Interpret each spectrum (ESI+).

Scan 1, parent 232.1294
70.0660 ... 13 (C4H8N+); 72.0816 ... 100 (C4H10N+); 73.0849 ... 4; 74.0607 ... 4 (C3H8NO+); 84.0815 ... 12 (C5H10N+); 86.0971 ... 11 (C5H12N+); 87.0559 ... 7 (C3H7N2O+); 105.9633 ... 5; 115.0870 ... 20 (C5H11N2O+); 116.0709 ... 6 (C5H10NO2+); 116.0823 ... 8 (C4H10N3O+); 118.0866 ... 28 (C5H12NO2+); 129.1024 ... 8 (C6H13N2O+); 133.0610 ... 62 (C4H9N2O3+); 143.0817 ... 7 (C6H11N2O2+); 149.9530 ... 6; 161.0923 ... 7 (C6H13N2O3+); 215.1009 ... 7; 230.1140 ... 7; 230.2478 ... 8
Call: Ion C9H18N3O4+, likely [M+H]+ of C9H17N3O4; structure open. Likely class: Carboxylic acids and derivatives. RT = 9.2 min

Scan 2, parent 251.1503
70.0660 ... 3 (C4H8N+); 74.0608 ... 6 (C3H8NO+); 84.0451 ... 4 (C4H6NO+); 86.0971 ... 7 (C5H12N+); 102.0555 ... 5 (C4H8NO2+); 110.0717 ... 30 (C5H8N3+); 118.0866 ... 8 (C5H12NO2+); 120.0561 ... 4 (C6H6N3+); 120.0660 ... 7; 130.0501 ... 3; 132.1133 ... 5 (C5H14N3O+); 138.0663 ... 3 (C6H8N3O+); 166.0613 ... 22 (C7H8N3O2+); 178.1340 ... 15 (C10H16N3+); 193.1339 ... 9 (C11H17N2O+); 206.1288 ... 3 (C11H16N3O+); 216.0869 ... 3; 223.1554 ... 19 (C11H19N4O+); 224.1589 ... 3; 234.0980 ... 3; 234.1246 ... 7 (C12H16N3O2+); 251.1507 ... 100 (precursor)
Call: Composition C12H19N4O2+; not identified further. Likely class: Carboxylic acids and derivatives. RT = 8.9 min

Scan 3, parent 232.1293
55.0551 ... 4 (C4H7+); 70.0659 ... 10 (C4H8N+); 72.0816 ... 100 (C4H10N+); 84.0450 ... 4 (C4H6NO+); 84.0814 ... 8 (C5H10N+); 86.0971 ... 13 (C5H12N+); 87.0559 ... 7 (C3H7N2O+); 96.9222 ... 7; 105.9636 ... 5; 115.0870 ... 21 (C5H11N2O+); 116.0711 ... 6 (C5H10NO2+); 116.0821 ... 13 (C4H10N3O+); 118.0866 ... 52 (C5H12NO2+); 120.0658 ... 5 (C4H10NO3+); 129.1024 ... 9 (C6H13N2O+); 133.0610 ... 57 (C4H9N2O3+); 143.0815 ... 7 (C6H11N2O2+); 148.9976 ... 12; 161.0924 ... 7 (C6H13N2O3+); 215.1021 ... 6; 230.1148 ... 9; 230.2480 ... 6
Call: Ion C9H18N3O4+, likely [M+H]+ of C9H17N3O4; structure open. Likely class: Carboxylic acids and derivatives. RT = 9.0 min

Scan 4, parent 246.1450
60.0817 ... 6 (C3H10N+); 70.0659 ... 19 (C4H8N+); 72.0816 ... 82 (C4H10N+); 84.0451 ... 9 (C4H6NO+); 84.0815 ... 31 (C5H10N+); 86.0971 ... 68 (C5H12N+); 87.0559 ... 7 (C3H7N2O+); 101.0715 ... 7 (C4H9N2O+); 115.0870 ... 11 (C5H11N2O+); 116.0709 ... 6 (C5H10NO2+); 118.0866 ... 66 (C5H12NO2+); 129.1026 ... 31 (C6H13N2O+); 130.0502 ... 36 (C5H8NO3+); 130.0865 ... 22 (C6H12NO2+); 130.0977 ... 24 (C5H12N3O+); 133.0610 ... 24 (C4H9N2O3+); 143.1180 ... 12 (C7H15N2O+); 147.0766 ... 100 (C5H11N2O3+); 147.1129 ... 13 (C6H15N2O2+); 148.0804 ... 6; 211.1080 ... 19 (C10H15N2O3+); 229.1184 ... 6 (C10H17N2O4+)
Call: Ion C10H20N3O4+, likely [M+H]+ of C10H19N3O4; structure open. Likely class: Carboxylic acids and derivatives. RT = 9.1 min.
Possible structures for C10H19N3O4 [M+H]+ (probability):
  H-Val-Gln-OH, CC(C)C(N)C(=O)NC(CCC(N)=O)C(=O)O 15%
  none of these 85%

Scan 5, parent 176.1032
60.0453 ... 6; 70.0659 ... 24 (C4H8N+); 74.0608 ... 4; 106.0504 ... 5; 113.0713 ... 36 (C5H9N2O+); 114.0553 ... 12 (C5H8NO2+); 115.0870 ... 13 (C5H11N2O+); 116.0709 ... 8 (C5H10NO2+); 118.0865 ... 5; 120.0659 ... 5; 132.0212 ... 6; 159.0766 ... 100 (C6H11N2O3+); 160.0803 ... 6; 176.1037 ... 11 (precursor)
Call: C6H13N3O3, seen as [M+H]+. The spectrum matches Citrulline, NC(=O)NCCCC(N)C(=O)O (MSI level 2). Belongs to Carboxylic acids and derivatives. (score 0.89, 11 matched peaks). RT = 9.1 min

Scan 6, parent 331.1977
70.0659 ... 72 (C4H8N+); 72.0816 ... 57 (C4H10N+); 84.0451 ... 9 (C4H6NO+); 84.0815 ... 10 (C5H10N+); 86.0971 ... 100 (C5H12N+); 89.0715 ... 9 (C3H9N2O+); 101.0713 ... 9 (C4H9N2O+); 116.0710 ... 25 (C5H10NO2+); 118.0868 ... 9 (C5H12NO2+); 130.0501 ... 32 (C5H8NO3+); 133.0610 ... 18 (C4H9N2O3+); 143.1179 ... 12 (C7H15N2O+); 147.0765 ... 50 (C5H11N2O3+); 157.1338 ... 31 (C8H17N2O+); 171.1496 ... 30 (C9H19N2O+); 173.1287 ... 26 (C8H17N2O2+); 175.1190 ... 10 (C6H15N4O2+); 186.1238 ... 11 (C8H16N3O2+); 189.1237 ... 9 (C8H17N2O3+); 196.8684 ... 11; 197.1282 ... 13 (C10H17N2O2+); 217.1171 ... 33
Call: Ion C14H27N4O5+, likely [M+H]+ of C14H26N4O5; structure open. RT = 9.0 min

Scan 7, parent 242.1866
84.0814 ... 12 (C5H10N+); 86.0970 ... 4 (C5H12N+); 106.9510 ... 7; 128.0708 ... 6 (C6H10NO2+); 129.1025 ... 5 (C6H13N2O+); 141.1023 ... 9 (C7H13N2O+); 169.0973 ... 6 (C8H13N2O2+); 197.1650 ... 13 (C11H21N2O+); 225.1599 ... 100 (C12H21N2O2+); 226.1632 ... 14; 242.1863 ... 48 (precursor)
Call: Composition C12H24N3O2+; not identified further. RT = 9.3 min

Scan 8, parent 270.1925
60.0565 ... 4; 70.0659 ... 14 (C4H8N+); 116.0710 ... 5 (C5H10NO2+); 166.0976 ... 6 (C8H12N3O+); 173.0926 ... 4; 183.1495 ... 8 (C10H19N2O+); 193.0974 ... 10; 210.1604 ... 4 (C11H20N3O+); 211.1442 ... 84 (C11H19N2O2+); 212.1475 ... 10; 229.1305 ... 3; 252.1455 ... 14; 253.1665 ... 17 (C12H21N4O2+); 270.1924 ... 100 (precursor)
Call: Ion C12H24N5O2+, likely [M+H]+ of C12H23N5O2; structure open. Likely class: Carboxylic acids and derivatives. RT = 9.0 min.
Possible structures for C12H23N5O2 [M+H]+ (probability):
  cyclo(L-Leu-Arg), CC(C)CC1NC(=O)C(CCCNC(=N)N)NC1=O 36%
  CCC(C)C1NC(=O)C(CCCNC(=N)N)NC1=O (in silico) 8%
  none of these 56%

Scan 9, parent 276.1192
70.0660 ... 6 (C4H8N+); 84.0451 ... 20 (C4H6NO+); 101.0715 ... 11 (C4H9N2O+); 122.9248 ... 38; 124.9229 ... 7; 130.0501 ... 100 (C5H8NO3+); 131.0536 ... 5; 147.0766 ... 51 (C5H11N2O3+); 200.0854 ... 4
Call: Composition C10H18N3O6+; not identified further. Likely class: Carboxylic acids and derivatives. RT = 9.2 min

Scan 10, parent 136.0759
57.0708 ... 2; 60.0452 ... 2 (C2H6NO+); 74.0244 ... 4; 74.0608 ... 3; 79.0548 ... 1 (C6H7+); 81.0455 ... 2; 81.0706 ... 17 (C6H9+); 88.0400 ... 2; 90.0556 ... 3; 91.0549 ... 2 (C7H7+); 93.0578 ... 4 (C6H7N+•); 93.0704 ... 2 (C7H9+); 94.0657 ... 3 (C6H8N+); 95.0496 ... 9 (C6H7O+); 95.0861 ... 12; 107.0859 ... 3; 108.0812 ... 5 (C7H10N+); 116.0708 ... 1; 118.0501 ... 1; 120.9584 ... 1; 134.1176 ... 2; 136.0758 ... 100 (precursor)
Call: Composition C8H10NO+; not identified further. RT = 9.0 min

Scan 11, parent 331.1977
70.0659 ... 73 (C4H8N+); 72.0816 ... 57 (C4H10N+); 84.0450 ... 12 (C4H6NO+); 84.0813 ... 14 (C5H10N+); 86.0971 ... 100 (C5H12N+); 101.0715 ... 14 (C4H9N2O+); 115.0868 ... 11 (C5H11N2O+); 116.0709 ... 27 (C5H10NO2+); 130.0501 ... 56 (C5H8NO3+); 133.0609 ... 23 (C4H9N2O3+); 147.0765 ... 85 (C5H11N2O3+); 157.0973 ... 14 (C7H13N2O2+); 157.1337 ... 49 (C8H17N2O+); 171.1492 ... 27 (C9H19N2O+); 173.1286 ... 45 (C8H17N2O2+); 175.1198 ... 23 (C6H15N4O2+); 186.1235 ... 12 (C8H16N3O2+); 189.1234 ... 10 (C8H17N2O3+); 200.1033 ... 13 (C8H14N3O3+); 217.1157 ... 21; 218.1131 ... 14; 245.9542 ... 24
Call: Ion C14H27N4O5+, likely [M+H]+ of C14H26N4O5; structure open. RT = 9.2 min

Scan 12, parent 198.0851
69.0706 ... 3; 90.9774 ... 5; 106.9922 ... 3; 111.1174 ... 4; 113.0714 ... 3; 113.9641 ... 8; 137.0689 ... 3 (C5H10N2NaO+); 138.0527 ... 53 (C5H9NNaO2+); 153.0636 ... 61 (C5H10N2NaO2+); 154.0675 ... 3; 155.0792 ... 21 (C5H12N2NaO2+); 156.0421 ... 4; 158.0031 ... 3; 159.0764 ... 3; 160.0601 ... 7; 181.0587 ... 36 (C6H10N2NaO3+); 182.0611 ... 3; 196.0971 ... 4; 198.0852 ... 100 (precursor)
Call: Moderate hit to Citrulline, C(CCC(N)C(=O)O)NC(N)=O; C6H13N3O3 as [M+Na]+. The formula is firmer than the structure. Compound class: Organic acids and derivatives > Carboxylic acids and derivatives. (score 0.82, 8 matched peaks). RT = 9.0 min

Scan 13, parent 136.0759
57.0708 ... 2; 60.0453 ... 1 (C2H6NO+); 74.0244 ... 3; 74.0610 ... 2; 81.0455 ... 2; 81.0706 ... 17 (C6H9+); 88.0400 ... 3; 90.0556 ... 2; 91.0017 ... 1; 91.0547 ... 2 (C7H7+); 93.0579 ... 4 (C6H7N+•); 93.0705 ... 2 (C7H9+); 94.0657 ... 3 (C6H8N+); 95.0497 ... 9 (C6H7O+); 95.0861 ... 11; 107.0858 ... 3; 108.0813 ... 5 (C7H10N+); 121.9665 ... 1; 123.9643 ... 2; 134.0719 ... 5; 134.1178 ... 4; 136.0759 ... 100 (precursor)
Call: Composition C8H10NO+; not identified further. RT = 9.2 min

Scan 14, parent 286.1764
70.0659 ... 100 (C4H8N+); 72.0816 ... 35 (C4H10N+); 86.0970 ... 13 (C5H12N+); 110.0717 ... 11 (C5H8N3+); 116.0710 ... 93 (C5H10NO2+); 126.0918 ... 7 (C7H12NO+); 127.0867 ... 20 (C6H11N2O+); 141.1025 ... 17 (C7H13N2O+); 143.1181 ... 32 (C7H15N2O+); 155.0819 ... 9 (C7H11N2O2+); 169.0972 ... 10 (C8H13N2O2+); 169.1337 ... 7 (C9H17N2O+); 171.1128 ... 16 (C8H15N2O2+); 173.0922 ... 24 (C7H13N2O3+); 187.1079 ... 88 (C8H15N2O3+); 195.1494 ... 13 (C11H19N2O+); 212.8517 ... 9; 215.1393 ... 46 (C10H19N2O3+); 216.1424 ... 5; 227.1032 ... 10 (C10H15N2O4+); 240.1452 ... 6; 284.3312 ... 10
Call: Ion C13H24N3O4+, likely [M+H]+ of C13H23N3O4; structure open. RT = 9.2 min

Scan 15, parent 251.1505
70.0659 ... 5 (C4H8N+); 74.0608 ... 9 (C3H8NO+); 84.0450 ... 7 (C4H6NO+); 86.0971 ... 8 (C5H12N+); 102.0555 ... 8 (C4H8NO2+); 110.0716 ... 30 (C5H8N3+); 114.8935 ... 4; 118.0865 ... 8 (C5H12NO2+); 120.0561 ... 7 (C6H6N3+); 120.0660 ... 14; 130.0498 ... 5; 138.0668 ... 3 (C6H8N3O+); 166.0612 ... 20 (C7H8N3O2+); 178.1339 ... 14 (C10H16N3+); 193.0981 ... 6 (C10H13N2O2+); 193.1340 ... 7 (C11H17N2O+); 209.0096 ... 3; 216.0873 ... 6; 223.1554 ... 17 (C11H19N4O+); 234.0974 ... 8; 234.1244 ... 7 (C12H16N3O2+); 251.1507 ... 100 (precursor)
Call: Tentative composition C12H19N4O2+. Likely class: Carboxylic acids and derivatives. RT = 9.3 min

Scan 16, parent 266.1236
86.0608 ... 7 (C4H8NO+); 98.0606 ... 8 (C5H8NO+); 104.0711 ... 5 (C4H10NO2+); 112.8961 ... 17; 114.8934 ... 10; 116.0710 ... 9 (C5H10NO2+); 118.0866 ... 6 (C5H12NO2+); 182.0814 ... 13 (C9H12NO3+); 194.0813 ... 4 (C10H12NO3+); 209.2016 ... 4; 230.1024 ... 30 (C10H16NO5+); 248.1130 ... 100 (C10H18NO6+); 249.1162 ... 11; 266.1230 ... 6 (precursor)
Call: Ion C10H20NO7+, likely [M+H]+ of C10H19NO7; structure open. RT = 9.2 min.
Possible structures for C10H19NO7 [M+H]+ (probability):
  1-[(3-carboxypropyl)amino]-1-deoxy-fructofuranose, O=C(O)CCCNCC1(O)OC(CO)C(O)C1O 6%
  O=CC(NCCCC(=O)O)C(O)C(O)C(O)CO (in silico) 4%
  none of these 90%

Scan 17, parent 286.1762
70.0659 ... 83 (C4H8N+); 72.0815 ... 33 (C4H10N+); 86.0971 ... 11 (C5H12N+); 110.0717 ... 10 (C5H8N3+); 116.0710 ... 100 (C5H10NO2+); 117.0743 ... 6; 118.0865 ... 6 (C5H12NO2+); 127.0868 ... 19 (C6H11N2O+); 141.1023 ... 21 (C7H13N2O+); 143.1181 ... 40 (C7H15N2O+); 155.0815 ... 9 (C7H11N2O2+); 169.0975 ... 11 (C8H13N2O2+); 169.1334 ... 7 (C9H17N2O+); 171.1128 ... 15 (C8H15N2O2+); 173.0923 ... 24 (C7H13N2O3+); 187.1079 ... 84 (C8H15N2O3+); 195.1491 ... 7 (C11H19N2O+); 215.1391 ... 43 (C10H19N2O3+); 220.0668 ... 22; 240.1457 ... 9; 284.3312 ... 7; 286.1794 ... 9 (precursor)
Call: Ion C13H24N3O4+, likely [M+H]+ of C13H23N3O4; structure open. RT = 9.0 min

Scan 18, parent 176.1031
70.0660 ... 25 (C4H8N+); 113.0714 ... 37 (C5H9N2O+); 114.0553 ... 7 (C5H8NO2+); 115.0870 ... 14 (C5H11N2O+); 116.0710 ... 8 (C5H10NO2+); 118.0866 ... 5; 159.0766 ... 100 (C6H11N2O3+); 160.0805 ... 6; 176.1037 ... 5 (precursor)
Call: C6H13N3O3, seen as [M+H]+. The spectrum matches Citrulline, C(=O)(O)C(N)CCCNC(N)=O (MSI level 2). (Organic acids and derivatives > Carboxylic acids and derivatives). RT = 8.9 min

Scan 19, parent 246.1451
60.0817 ... 13 (C3H10N+); 70.0659 ... 15 (C4H8N+); 72.0816 ... 68 (C4H10N+); 74.0608 ... 6 (C3H8NO+); 84.0451 ... 8 (C4H6NO+); 84.0814 ... 25 (C5H10N+); 86.0971 ... 35 (C5H12N+); 115.0870 ... 11 (C5H11N2O+); 116.0708 ... 7 (C5H10NO2+); 118.0866 ... 39 (C5H12NO2+); 129.1025 ... 21 (C6H13N2O+); 130.0501 ... 38 (C5H8NO3+); 130.0864 ... 16 (C6H12NO2+); 130.0976 ... 16 (C5H12N3O+); 131.0814 ... 6 (C5H11N2O2+); 133.0609 ... 11 (C4H9N2O3+); 147.0765 ... 100 (C5H11N2O3+); 147.1127 ... 9 (C6H15N2O2+); 157.0976 ... 7 (C7H13N2O2+); 158.0812 ... 19 (C7H12NO3+); 175.1077 ... 7 (C7H15N2O3+); 211.1078 ... 12 (C10H15N2O3+)
Call: Ion C10H20N3O4+, likely [M+H]+ of C10H19N3O4; structure open. Likely class: Carboxylic acids and derivatives. RT = 9.3 min.
Possible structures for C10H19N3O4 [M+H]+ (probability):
  H-Val-Gln-OH, CC(C)C(N)C(=O)NC(CCC(N)=O)C(=O)O 15%
  none of these 85%

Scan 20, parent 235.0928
60.0453 ... 57 (C2H6NO+); 70.0659 ... 16 (C4H8N+); 72.0817 ... 14 (C4H10N+); 74.0608 ... 23 (C3H8NO+); 84.0451 ... 36 (C4H6NO+); 86.0970 ... 10 (C5H12N+); 88.0400 ... 15 (C3H6NO2+); 102.0555 ... 9 (C4H8NO2+); 106.0503 ... 100 (C3H8NO3+); 116.0823 ... 8; 118.0866 ... 38 (C5H12NO2+); 120.0655 ... 7 (C4H10NO3+); 130.0501 ... 35 (C5H8NO3+); 131.0817 ... 9 (C5H11N2O2+); 133.0609 ... 12 (C4H9N2O3+); 148.0605 ... 13 (C5H10NO4+); 162.0764 ... 7 (C6H12NO4+); 172.0606 ... 18 (C7H10NO4+); 193.9303 ... 11; 213.0131 ... 8; 217.0820 ... 15 (C8H13N2O5+); 217.1954 ... 9
Call: Ion C8H15N2O6+, likely [M+H]+ of C8H14N2O6; structure open. Likely class: Carboxylic acids and derivatives. RT = 9.2 min.
Possible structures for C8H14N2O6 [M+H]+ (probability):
  NC(CCC(=O)NC(CO)C(=O)O)C(=O)O 35%
  none of these 65%

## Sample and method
Organism: Streptomyces nojiriensis
MS platform: Q Exactive HF
Preparation in this study: Culture extract analysed by LC-MS/MS on a Q Exactive HF; HPLC with UV detection at 310 and 420 nm; molecular networking on GNPS.
Genotype: wild type
Genome: CP071139
Strain: JCM 3382
Material: culture extract
Dataset: LC-MS/MS analaysis of Streptomyces nojiriensis JCM 3382 for secondary metabolite screening
